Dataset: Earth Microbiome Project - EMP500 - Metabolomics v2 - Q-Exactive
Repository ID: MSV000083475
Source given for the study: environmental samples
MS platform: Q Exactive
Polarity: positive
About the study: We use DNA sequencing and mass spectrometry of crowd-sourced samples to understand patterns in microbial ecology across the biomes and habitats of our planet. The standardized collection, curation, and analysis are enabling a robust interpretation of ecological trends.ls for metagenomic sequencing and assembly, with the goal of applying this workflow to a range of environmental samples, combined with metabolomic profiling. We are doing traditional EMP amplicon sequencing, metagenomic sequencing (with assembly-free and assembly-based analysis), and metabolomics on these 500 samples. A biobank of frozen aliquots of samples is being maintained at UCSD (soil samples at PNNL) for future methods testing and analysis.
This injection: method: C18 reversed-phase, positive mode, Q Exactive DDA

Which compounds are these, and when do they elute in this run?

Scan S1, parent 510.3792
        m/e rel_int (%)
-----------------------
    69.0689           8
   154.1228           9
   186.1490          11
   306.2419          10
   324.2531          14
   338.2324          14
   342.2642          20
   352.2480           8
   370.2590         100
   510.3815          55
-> Ion formula probably C29H52NO6+. It comes off at 7.70 min.
Assigned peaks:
- 69.0689 = C5H9+
- 154.1228 = C9H16NO+
- 186.1490 = C10H20NO2+
- 306.2419 = C19H32NO2+
- 324.2531 = C19H34NO3+ (C10H18O3 lost)
- 338.2324 = C19H32NO4+ (C10H20O2 lost)
- 342.2642 = C19H36NO4+ (C10H16O2 lost)
- 352.2480 = C20H34NO4+ (C9H18O2 lost)
- 370.2590 = C20H36NO5+ (C9H16O lost)
- 510.3815 = C29H52NO6+ (precursor)

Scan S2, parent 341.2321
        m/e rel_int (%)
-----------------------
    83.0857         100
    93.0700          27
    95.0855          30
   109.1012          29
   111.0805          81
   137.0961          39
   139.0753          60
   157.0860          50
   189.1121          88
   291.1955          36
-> The ion is C19H33O5+. It comes off at 6.40 min.
Assigned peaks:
- 83.0857 = C6H11+
- 93.0700 = C7H9+
- 95.0855 = C7H11+
- 109.1012 = C8H13+
- 111.0805 = C7H11O+
- 137.0961 = C9H13O+
- 139.0753 = C8H11O2+
- 157.0860 = C8H13O3+ (C11H20O2 lost)
- 189.1121 = C9H17O4+ (C10H16O lost)
- 291.1955 = C18H27O3+ (CH6O2 lost)

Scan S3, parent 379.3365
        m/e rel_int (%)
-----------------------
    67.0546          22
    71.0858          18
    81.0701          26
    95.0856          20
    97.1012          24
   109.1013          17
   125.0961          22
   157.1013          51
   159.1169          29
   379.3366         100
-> The ion is C28H43+. It comes off at 7.89 min.
Assigned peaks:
- 67.0546 = C5H7+
- 71.0858 = C5H11+
- 81.0701 = C6H9+
- 95.0856 = C7H11+
- 97.1012 = C7H13+
- 109.1013 = C8H13+
- 157.1013 = C12H13+
- 159.1169 = C12H15+
- 379.3366 = C28H43+ (precursor)
Candidates, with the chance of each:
- 0.11 Cc1c2c(cc3c1CCC1(C)C3CCC1C(C)CCC(C)C(C)C)CC(O)CC2 as [M+H-H2O]+
- 0.05 CC(C)C(C)CCC(C)C1CCC2C3=C(CCC21C)C1(C)CCC(O)CC1=CC3O as [M+H-2H2O]+ (in silico)
- 0.84 something else

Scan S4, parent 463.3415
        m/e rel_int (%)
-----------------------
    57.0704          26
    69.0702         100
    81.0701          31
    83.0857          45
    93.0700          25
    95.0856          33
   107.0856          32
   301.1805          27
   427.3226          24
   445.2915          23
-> Level 3: related to the [M+H]+ ion of Ergosterol peroxide, CC(C)C(C)C=CC(C)C1CCC2C1(C)CCC1C23C=CC2(CC(O)CCC12C)OO3, with +H2O2 (+34.0055 Da). (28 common, 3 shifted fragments) That gives C28H46O5 ([M+H]+). Treat the relationship as a lead only. It comes off at 5.76 min.
Assigned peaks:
- 57.0704 = C4H9+
- 69.0702 = C5H9+
- 81.0701 = C6H9+
- 83.0857 = C6H11+
- 93.0700 = C7H9+
- 95.0856 = C7H11+
- 107.0856 = C8H11+

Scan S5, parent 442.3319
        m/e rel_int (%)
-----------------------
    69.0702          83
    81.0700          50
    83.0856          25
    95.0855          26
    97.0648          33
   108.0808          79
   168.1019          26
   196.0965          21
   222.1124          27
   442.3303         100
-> The ion is C28H44NO3+. It comes off at 8.62 min.
Assigned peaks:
- 69.0702 = C5H9+
- 81.0700 = C6H9+
- 83.0856 = C6H11+
- 95.0855 = C7H11+
- 97.0648 = C6H9O+
- 108.0808 = C7H10N+
- 168.1019 = C9H14NO2+
- 196.0965 = C10H14NO3+
- 222.1124 = C12H16NO3+
- 442.3303 = C28H44NO3+ (precursor)

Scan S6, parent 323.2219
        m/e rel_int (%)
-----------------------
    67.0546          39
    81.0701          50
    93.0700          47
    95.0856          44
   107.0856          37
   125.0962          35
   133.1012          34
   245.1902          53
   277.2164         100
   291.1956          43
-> Level 3: related to FA 18:3;O, with +CO (+27.9949 Da). 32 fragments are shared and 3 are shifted. So [M+H]+ of C19H30O4. Treat the relationship as a lead only. It comes off at 6.93 min.
Assigned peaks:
- 67.0546 = C5H7+
- 81.0701 = C6H9+
- 93.0700 = C7H9+
- 95.0856 = C7H11+
- 107.0856 = C8H11+
- 125.0962 = C8H13O+ (C11H18O3 lost)
- 277.2164 = C18H29O2+ (CH2O2 lost)

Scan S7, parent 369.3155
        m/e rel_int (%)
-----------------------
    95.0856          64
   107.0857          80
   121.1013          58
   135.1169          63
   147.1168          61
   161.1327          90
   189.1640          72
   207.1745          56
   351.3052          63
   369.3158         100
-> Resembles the [M+H-2H2O]+ spectrum of Protopanaxadiol (CC(C)=CCCC(C)(O)C1CCC2(C)C1C(O)CC1C3(C)CCC(O)C(C)(C)C3CCC12C, m/z 425.3778); the precursor differs by -C4H8. 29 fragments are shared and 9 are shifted. Ion formula C26H41O+. The link is tentative. It comes off at 8.12 min.
Assigned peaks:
- 95.0856 = C7H11+
- 107.0857 = C8H11+
- 161.1327 = C12H17+
- 189.1640 = C14H21+ (C12H20O lost)
- 207.1745 = C14H23O+ (C12H18 lost)
- 351.3052 = C26H39+ (H2O lost)
- 369.3158 = C26H41O+ (precursor)

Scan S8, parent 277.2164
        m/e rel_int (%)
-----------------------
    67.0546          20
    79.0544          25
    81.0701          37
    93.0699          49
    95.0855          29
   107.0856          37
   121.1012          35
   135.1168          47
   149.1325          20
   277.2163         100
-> FA 18:3;O, C18H30O3, [M+H-H2O]+ (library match). Only the carbons, unsaturation and extra oxygens of the chain are known. Compound class: fatty acid. It comes off at 7.25 min.
Assigned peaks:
- 67.0546 = C5H7+
- 79.0544 = C6H7+ (C12H22O2 lost)
- 81.0701 = C6H9+ (C12H20O2 lost)
- 93.0699 = C7H9+ (C11H20O2 lost)
- 95.0855 = C7H11+ (C11H18O2 lost)
- 107.0856 = C8H11+ (C10H18O2 lost)
- 149.1325 = C11H17+ (C7H12O2 lost)
- 277.2163 = C18H29O2+ (precursor)

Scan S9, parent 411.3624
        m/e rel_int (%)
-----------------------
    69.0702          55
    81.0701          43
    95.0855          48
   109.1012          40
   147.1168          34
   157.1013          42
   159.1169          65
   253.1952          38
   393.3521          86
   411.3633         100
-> Level 3: related to the [M+H-H2O]+ ion of 7alpha-Hydroxycholesterol, CC(C)CCCC(C)C1CCC2C3C(O)C=C4CC(O)CCC4(C)C3CCC12C, with +C2H2 (+26.0157 Da). 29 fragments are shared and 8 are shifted. Ion formula C29H47O+. Likely change: C2H2 more (two carbons and a double bond). The formula is firmer than the structure. It comes off at 6.78 min.
Assigned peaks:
- 69.0702 = C5H9+
- 81.0701 = C6H9+
- 95.0855 = C7H11+
- 109.1012 = C8H13+
- 157.1013 = C12H13+
- 159.1169 = C12H15+
- 253.1952 = C19H25+ (C10H22O lost)
- 393.3521 = C29H45+ (H2O lost)
- 411.3633 = C29H47O+ (precursor)

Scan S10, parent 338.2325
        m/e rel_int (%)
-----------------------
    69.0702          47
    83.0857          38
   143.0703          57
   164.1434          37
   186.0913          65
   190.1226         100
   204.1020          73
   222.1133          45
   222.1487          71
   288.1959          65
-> Likely formula C19H31NO4 ([M+H]+, ion C19H32NO4+). It comes off at 5.78 min.
Assigned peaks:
- 69.0702 = C5H9+
- 83.0857 = C6H11+
- 143.0703 = C7H11O3+ (C12H21NO lost)
- 164.1434 = C11H18N+ (C8H14O4 lost)
- 190.1226 = C12H16NO+ (C7H16O3 lost)
- 222.1133 = C12H16NO3+ (C7H16O lost)
- 222.1487 = C13H20NO2+ (C6H12O2 lost)
- 288.1959 = C18H26NO2+ (CH6O2 lost)
Candidates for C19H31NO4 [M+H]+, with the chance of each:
- 0.18 CCCCCC(O)C=Cc1ocnc1CCCCCCC(=O)OC
- 0.82 something else

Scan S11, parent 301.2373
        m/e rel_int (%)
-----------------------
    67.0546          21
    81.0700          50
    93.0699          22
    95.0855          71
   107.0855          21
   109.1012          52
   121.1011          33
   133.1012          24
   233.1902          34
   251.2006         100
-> Likely formula C17H32O4 ([M+H]+, ion C17H33O4+). Class: Fatty Acyls. It comes off at 5.58 min.
Assigned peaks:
- 67.0546 = C5H7+
- 81.0700 = C6H9+
- 93.0699 = C7H9+
- 95.0855 = C7H11+
- 107.0855 = C8H11+ (C9H22O4 lost)
- 109.1012 = C8H13+ (C9H20O4 lost)
- 233.1902 = C16H25O+ (CH8O3 lost)
- 251.2006 = C16H27O2+ (CH6O2 lost)
Candidates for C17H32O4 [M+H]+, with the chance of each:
- 0.49 methyl 16-hydroxy-9-oxohexadecanoate, COC(=O)CCCCCCCC(=O)CCCCCCCO
- 0.05 methyl 16-hydroxy-8-oxohexadecanoate, COC(=O)CCCCCCC(=O)CCCCCCCCO
- 0.46 something else

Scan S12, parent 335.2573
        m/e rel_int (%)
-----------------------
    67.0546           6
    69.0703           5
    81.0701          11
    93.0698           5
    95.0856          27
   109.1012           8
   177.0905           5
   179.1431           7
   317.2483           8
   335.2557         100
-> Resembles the [M+H-H2O]+ spectrum of FA 20:2;O (m/z 307.2632); the precursor differs by +CO. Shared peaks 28, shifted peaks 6. Ion formula C21H35O3+. Treat the relationship as a lead only. It comes off at 7.67 min.
Assigned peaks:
- 67.0546 = C5H7+
- 69.0703 = C5H9+
- 81.0701 = C6H9+
- 93.0698 = C7H9+
- 95.0856 = C7H11+
- 109.1012 = C8H13+
- 177.0905 = C11H13O2+ (C10H22O lost)
- 179.1431 = C12H19O+ (C9H16O2 lost)
- 317.2483 = C21H33O2+ (H2O lost)
- 335.2557 = C21H35O3+ (precursor)

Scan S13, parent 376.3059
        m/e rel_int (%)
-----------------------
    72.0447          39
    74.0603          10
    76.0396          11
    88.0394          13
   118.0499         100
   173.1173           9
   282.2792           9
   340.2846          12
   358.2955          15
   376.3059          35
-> The ion is C20H42NO5+. Class: Carboxylic acids and derivatives. It comes off at 5.80 min.
Assigned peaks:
- 72.0447 = C3H6NO+
- 74.0603 = C3H8NO+
- 76.0396 = C2H6NO2+
- 88.0394 = C3H6NO2+
- 118.0499 = C4H8NO3+
- 173.1173 = C9H17O3+
- 282.2792 = C18H36NO+ (C2H6O4 lost)
- 340.2846 = C20H38NO3+ (2 H2O lost)
- 358.2955 = C20H40NO4+ (H2O lost)
- 376.3059 = C20H42NO5+ (precursor)

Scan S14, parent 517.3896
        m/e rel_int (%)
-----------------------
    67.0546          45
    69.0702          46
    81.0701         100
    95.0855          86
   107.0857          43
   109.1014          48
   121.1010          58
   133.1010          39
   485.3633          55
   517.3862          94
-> The ion is C32H53O5+. It comes off at 6.60 min.
Assigned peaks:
- 67.0546 = C5H7+
- 69.0702 = C5H9+
- 81.0701 = C6H9+
- 95.0855 = C7H11+
- 107.0857 = C8H11+
- 109.1014 = C8H13+
- 485.3633 = C31H49O4+ (CH4O lost)
- 517.3862 = C32H53O5+ (precursor)

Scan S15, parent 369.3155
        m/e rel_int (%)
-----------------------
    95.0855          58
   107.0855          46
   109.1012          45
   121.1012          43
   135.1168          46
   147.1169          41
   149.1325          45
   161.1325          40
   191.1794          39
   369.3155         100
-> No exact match. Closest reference: 24(S)-hydroxycholesterol, CC(C)C(O)CCC(C)C1CCC2C3CC=C4CC(O)CCC4(C)C3CCC12C ([M+H-H2O]+ 385.3465), shifted by -16.0313 (-CH4). (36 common, 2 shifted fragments) Ion formula C26H41O+. The link is tentative. It comes off at 7.43 min.
Assigned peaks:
- 95.0855 = C7H11+
- 107.0855 = C8H11+
- 109.1012 = C8H13+
- 149.1325 = C11H17+
- 161.1325 = C12H17+
- 191.1794 = C14H23+ (C12H18O lost)
- 369.3155 = C26H41O+ (precursor)

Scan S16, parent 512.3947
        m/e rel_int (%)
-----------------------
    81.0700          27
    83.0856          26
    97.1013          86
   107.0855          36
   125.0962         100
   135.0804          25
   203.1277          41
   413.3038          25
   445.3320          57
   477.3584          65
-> The ion is C29H54NO6+. It comes off at 8.43 min.
Assigned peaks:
- 81.0700 = C6H9+
- 83.0856 = C6H11+
- 97.1013 = C7H13+
- 107.0855 = C8H11+
- 125.0962 = C8H13O+
- 135.0804 = C9H11O+
- 203.1277 = C10H19O4+
- 445.3320 = C28H45O4+ (CH9NO2 lost)
- 477.3584 = C29H49O5+ (H2O + NH3 lost)

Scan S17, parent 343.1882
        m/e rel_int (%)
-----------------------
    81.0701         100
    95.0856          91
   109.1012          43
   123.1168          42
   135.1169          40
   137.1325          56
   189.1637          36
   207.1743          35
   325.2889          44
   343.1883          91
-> The ion is C19H28NaO4+. Another ion of the same compound would help confirm this. It comes off at 7.12 min.
Assigned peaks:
- 81.0701 = C6H9+
- 95.0856 = C7H11+
- 109.1012 = C8H13+
- 123.1168 = C9H15+
- 137.1325 = C10H17+
- 189.1637 = C14H21+ (C5H7NaO4 lost)
- 207.1743 = C14H23O+ (C5H5NaO3 lost)
- 343.1883 = C19H28NaO4+ (precursor)

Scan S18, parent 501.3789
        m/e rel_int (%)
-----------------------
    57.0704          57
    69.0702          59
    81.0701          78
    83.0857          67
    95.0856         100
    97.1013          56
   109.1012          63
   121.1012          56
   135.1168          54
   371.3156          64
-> Formula only (level 4): C28H52O7, [M+H]+. It comes off at 6.90 min.
Assigned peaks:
- 57.0704 = C4H9+
- 69.0702 = C5H9+
- 81.0701 = C6H9+
- 83.0857 = C6H11+
- 95.0856 = C7H11+
- 97.1013 = C7H13+
- 109.1012 = C8H13+
- 371.3156 = C22H43O4+ (C6H10O3 lost)

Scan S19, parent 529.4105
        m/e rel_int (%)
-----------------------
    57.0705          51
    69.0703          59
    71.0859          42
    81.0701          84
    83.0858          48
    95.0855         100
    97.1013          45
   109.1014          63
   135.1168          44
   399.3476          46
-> Ion C30H57O7+; neutral C30H56O7, RDBE 3; structure open. It comes off at 7.55 min.
Assigned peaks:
- 57.0705 = C4H9+
- 69.0703 = C5H9+
- 71.0859 = C5H11+
- 81.0701 = C6H9+
- 83.0858 = C6H11+
- 95.0855 = C7H11+
- 97.1013 = C7H13+
- 109.1014 = C8H13+
- 399.3476 = C24H47O4+ (C6H10O3 lost)

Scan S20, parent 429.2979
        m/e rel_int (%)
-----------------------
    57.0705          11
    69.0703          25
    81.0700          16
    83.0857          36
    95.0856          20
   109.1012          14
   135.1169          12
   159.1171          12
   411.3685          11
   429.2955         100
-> Ion formula probably C25H42NaO4+. It comes off at 8.44 min.
Assigned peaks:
- 57.0705 = C4H9+
- 69.0703 = C5H9+
- 81.0700 = C6H9+
- 83.0857 = C6H11+
- 95.0856 = C7H11+
- 109.1012 = C8H13+
- 159.1171 = C12H15+
- 429.2955 = C25H42NaO4+ (precursor)

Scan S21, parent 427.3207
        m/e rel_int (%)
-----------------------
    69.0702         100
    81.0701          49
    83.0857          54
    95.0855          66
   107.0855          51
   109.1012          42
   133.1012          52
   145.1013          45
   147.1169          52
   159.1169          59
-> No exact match. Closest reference: enoxolone, CC1(C(=O)O)CCC2(C)CCC3(C)C(=CC(=O)C4C5(C)CCC(O)C(C)(C)C5CCC43C)C2C1 ([M+H-H2O]+ 453.3363), shifted by -26.0157 (-C2H2). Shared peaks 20, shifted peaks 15. Ion formula C28H43O3+. The formula is firmer than the structure. It comes off at 7.17 min.
Assigned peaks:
- 69.0702 = C5H9+
- 81.0701 = C6H9+
- 83.0857 = C6H11+
- 95.0855 = C7H11+
- 107.0855 = C8H11+
- 109.1012 = C8H13+
- 159.1169 = C12H15+

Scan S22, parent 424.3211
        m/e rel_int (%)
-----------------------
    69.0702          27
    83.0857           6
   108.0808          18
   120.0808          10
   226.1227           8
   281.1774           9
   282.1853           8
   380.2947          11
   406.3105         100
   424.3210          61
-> The ion is C28H42NO2+. It comes off at 6.64 min.
Assigned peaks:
- 69.0702 = C5H9+
- 83.0857 = C6H11+
- 108.0808 = C7H10N+
- 120.0808 = C8H10N+
- 226.1227 = C15H16NO+ (C13H26O lost)
- 282.1853 = C19H24NO+ (C9H18O lost)
- 380.2947 = C26H38NO+ (C2H4O lost)
- 406.3105 = C28H40NO+ (H2O lost)
- 424.3210 = C28H42NO2+ (precursor)

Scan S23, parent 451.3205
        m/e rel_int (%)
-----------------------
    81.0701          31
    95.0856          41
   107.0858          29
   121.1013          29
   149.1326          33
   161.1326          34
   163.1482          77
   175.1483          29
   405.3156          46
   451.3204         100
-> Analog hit: Betulonic acid | C=C(C)C1CCC2(C(=O)O)CCC3(C)C(CCC4C5(C)CCC(=O)C(C)(C)C5CCC43C)C12 | [M+H]+ | delta -4.0313 | -H4. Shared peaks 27, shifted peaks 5. Formula C30H42O3, [M+H]+. The scaffold is a hypothesis. It comes off at 6.88 min.
Assigned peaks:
- 81.0701 = C6H9+
- 95.0856 = C7H11+
- 107.0858 = C8H11+
- 149.1326 = C11H17+
- 161.1326 = C12H17+
- 163.1482 = C12H19+
- 175.1483 = C13H19+
- 405.3156 = C29H41O+ (CH2O2 lost)
- 451.3204 = C30H43O3+ (precursor)

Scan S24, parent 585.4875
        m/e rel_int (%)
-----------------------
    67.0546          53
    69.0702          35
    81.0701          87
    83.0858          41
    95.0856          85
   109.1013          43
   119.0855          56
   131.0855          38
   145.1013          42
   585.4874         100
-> The ion is C38H65O4+. It comes off at 7.34 min.
Assigned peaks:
- 67.0546 = C5H7+
- 69.0702 = C5H9+
- 81.0701 = C6H9+
- 83.0858 = C6H11+
- 95.0856 = C7H11+
- 109.1013 = C8H13+
- 119.0855 = C9H11+
- 585.4874 = C38H65O4+ (precursor)

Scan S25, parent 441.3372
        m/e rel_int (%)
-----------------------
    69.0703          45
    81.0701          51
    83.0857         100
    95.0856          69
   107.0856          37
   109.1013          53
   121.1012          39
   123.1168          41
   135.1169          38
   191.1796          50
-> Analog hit: Ursolic acid | CC1CCC2(C(=O)O)CCC3(C)C(=CCC4C5(C)CCC(O)C(C)(C)C5CCC43C)C2C1C | [M+H-H2O]+ | delta +1.9793 | +O -CH2. 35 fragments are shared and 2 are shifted. That gives C29H45O3+. The formula is firmer than the structure. It comes off at 8.31 min.
Assigned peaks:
- 69.0703 = C5H9+
- 81.0701 = C6H9+
- 83.0857 = C6H11+
- 95.0856 = C7H11+
- 107.0856 = C8H11+
- 109.1013 = C8H13+
- 123.1168 = C9H15+
- 191.1796 = C14H23+

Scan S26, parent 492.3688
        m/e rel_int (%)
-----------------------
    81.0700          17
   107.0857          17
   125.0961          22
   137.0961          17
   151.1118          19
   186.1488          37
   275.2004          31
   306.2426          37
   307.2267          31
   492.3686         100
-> Ion formula probably C29H50NO5+. It comes off at 8.45 min.
Assigned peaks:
- 81.0700 = C6H9+
- 107.0857 = C8H11+
- 125.0961 = C8H13O+
- 137.0961 = C9H13O+
- 151.1118 = C10H15O+
- 186.1488 = C10H20NO2+
- 275.2004 = C18H27O2+
- 306.2426 = C19H32NO2+ (C10H18O3 lost)
- 307.2267 = C19H31O3+ (C10H19NO2 lost)
- 492.3686 = C29H50NO5+ (precursor)

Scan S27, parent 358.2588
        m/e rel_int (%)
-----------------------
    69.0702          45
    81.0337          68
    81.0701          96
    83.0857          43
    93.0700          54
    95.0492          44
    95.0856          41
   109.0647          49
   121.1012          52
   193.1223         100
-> The ion is C19H36NO5+. It comes off at 5.57 min.
Assigned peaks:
- 69.0702 = C5H9+
- 81.0337 = C5H5O+
- 81.0701 = C6H9+
- 83.0857 = C6H11+
- 93.0700 = C7H9+
- 95.0492 = C6H7O+
- 95.0856 = C7H11+
- 109.0647 = C7H9O+
- 193.1223 = C12H17O2+ (C7H19NO3 lost)

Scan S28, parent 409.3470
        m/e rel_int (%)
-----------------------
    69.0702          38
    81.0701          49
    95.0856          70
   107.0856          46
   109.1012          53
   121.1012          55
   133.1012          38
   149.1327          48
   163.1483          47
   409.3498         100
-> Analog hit: Allobetulin | CC1(C)CCC23CCC4(C)C(CCC5C6(C)CCC(O)C(C)(C)C6CCC54C)C2C1OC3 | [M+H-H2O]+ | delta -16.0313 | -CH4. (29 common, 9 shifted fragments) That gives C29H45O+. The formula is firmer than the structure. It comes off at 8.01 min.
Assigned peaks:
- 69.0702 = C5H9+
- 81.0701 = C6H9+
- 95.0856 = C7H11+
- 107.0856 = C8H11+
- 109.1012 = C8H13+
- 149.1327 = C11H17+
- 163.1483 = C12H19+
- 409.3498 = C29H45O+ (precursor)

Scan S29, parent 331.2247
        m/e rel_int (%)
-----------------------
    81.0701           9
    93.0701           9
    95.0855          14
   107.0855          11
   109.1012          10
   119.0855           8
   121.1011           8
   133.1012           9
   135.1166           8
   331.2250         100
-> The ion is C19H32NaO3+. Another ion of the same compound would help confirm this. It comes off at 6.83 min.
Assigned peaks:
- 81.0701 = C6H9+
- 93.0701 = C7H9+
- 95.0855 = C7H11+
- 107.0855 = C8H11+
- 109.1012 = C8H13+
- 119.0855 = C9H11+
- 331.2250 = C19H32NaO3+ (precursor)

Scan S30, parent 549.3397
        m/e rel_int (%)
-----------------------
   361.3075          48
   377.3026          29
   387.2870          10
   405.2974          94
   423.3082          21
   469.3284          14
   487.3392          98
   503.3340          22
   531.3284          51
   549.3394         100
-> Likely formula C29H50O8 ([M+Na]+, ion C29H50NaO8+). It comes off at 5.71 min.
Assigned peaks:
- 361.3075 = C22H42NaO2+ (C7H8O6 lost)
- 377.3026 = C22H42NaO3+ (C7H8O5 lost)
- 387.2870 = C23H40NaO3+ (C6H10O5 lost)
- 405.2974 = C23H42NaO4+ (C6H8O4 lost)
- 423.3082 = C23H44NaO5+ (C6H6O3 lost)
- 469.3284 = C28H46NaO4+ (CH4O4 lost)
- 487.3392 = C28H48NaO5+ (CH2O3 lost)
- 503.3340 = C28H48NaO6+ (CH2O2 lost)
- 531.3284 = C29H48NaO7+ (H2O lost)
- 549.3394 = C29H50NaO8+ (precursor)

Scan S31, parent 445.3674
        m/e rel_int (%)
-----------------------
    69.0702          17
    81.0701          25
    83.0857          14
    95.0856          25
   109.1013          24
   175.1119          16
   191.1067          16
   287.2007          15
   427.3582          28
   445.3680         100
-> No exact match. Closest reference: Ergosterol peroxide, CC(C)C(C)C=CC(C)C1CCC2C1(C)CCC1C23C=CC2(CC(O)CCC12C)OO3 ([M+H]+ 429.3363), shifted by +16.0313 (+CH4). (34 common, 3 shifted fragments) Formula C29H48O3, [M+H]+. Treat the relationship as a lead only. It comes off at 7.10 min.
Assigned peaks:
- 69.0702 = C5H9+
- 81.0701 = C6H9+
- 83.0857 = C6H11+
- 95.0856 = C7H11+
- 109.1013 = C8H13+
- 175.1119 = C12H15O+
- 191.1067 = C12H15O2+
- 427.3582 = C29H47O2+ (H2O lost)
- 445.3680 = C29H49O3+ (precursor)

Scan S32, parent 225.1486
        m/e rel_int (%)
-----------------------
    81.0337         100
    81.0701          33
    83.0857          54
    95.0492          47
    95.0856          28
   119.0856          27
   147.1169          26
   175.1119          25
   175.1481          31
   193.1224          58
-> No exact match. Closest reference: FA 18:3;O2 ([M+H-H2O]+ 293.2111), shifted by -68.0626 (-C5H8). 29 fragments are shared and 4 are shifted. That gives C13H21O3+. The link is tentative. It comes off at 6.73 min.
Assigned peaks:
- 81.0337 = C5H5O+ (C8H16O2 lost)
- 81.0701 = C6H9+ (C7H12O3 lost)
- 83.0857 = C6H11+ (C7H10O3 lost)
- 95.0492 = C6H7O+ (C7H14O2 lost)
- 95.0856 = C7H11+ (C6H10O3 lost)
- 119.0856 = C9H11+ (C4H10O3 lost)

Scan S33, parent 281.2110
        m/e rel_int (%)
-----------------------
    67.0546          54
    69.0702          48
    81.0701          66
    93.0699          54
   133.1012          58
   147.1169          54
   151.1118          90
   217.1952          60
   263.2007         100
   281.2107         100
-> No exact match. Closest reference: FA 18:3;O ([M+H]+ 295.2268), shifted by -14.0157 (-CH2). 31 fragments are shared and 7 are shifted. Formula C17H28O3, [M+H]+. Suggests one CH2 fewer (demethylated form or lower homolog). The link is tentative. It comes off at 5.67 min.
Assigned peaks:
- 67.0546 = C5H7+
- 69.0702 = C5H9+
- 81.0701 = C6H9+
- 93.0699 = C7H9+ (C10H20O3 lost)
- 151.1118 = C10H15O+ (C7H14O2 lost)
- 263.2007 = C17H27O2+ (H2O lost)
- 281.2107 = C17H29O3+ (precursor)
